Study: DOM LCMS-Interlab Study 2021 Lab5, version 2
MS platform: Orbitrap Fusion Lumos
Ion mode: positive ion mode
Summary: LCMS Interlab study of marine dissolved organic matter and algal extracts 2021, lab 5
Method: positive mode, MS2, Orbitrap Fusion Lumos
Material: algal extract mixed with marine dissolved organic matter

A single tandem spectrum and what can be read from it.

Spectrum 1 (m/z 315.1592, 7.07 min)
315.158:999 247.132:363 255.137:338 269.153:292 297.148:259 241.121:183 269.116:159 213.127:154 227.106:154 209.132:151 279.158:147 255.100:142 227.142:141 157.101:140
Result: Composition C19H23O4+; not identified further. Possibly formed in the source. Estimated probability 1.00.
Peak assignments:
315.158 C19H23O4+ precursor
297.148 C19H21O3+ loss of H2O
269.153 C18H21O2+ loss of CH2O2
269.116 C17H17O3+ loss of C2H6O
255.137 C17H19O2+ loss of C2H4O2
255.100 C16H15O3+ loss of C3H8O
247.132 C15H19O3+ loss of C4H4O
241.121 C16H17O2+ loss of C3H6O2
227.142 C16H19O+ loss of C3H4O3
227.106 C15H15O2+ loss of C4H8O2
213.127 C15H17O+
209.132 C16H17+
157.101 C12H13+
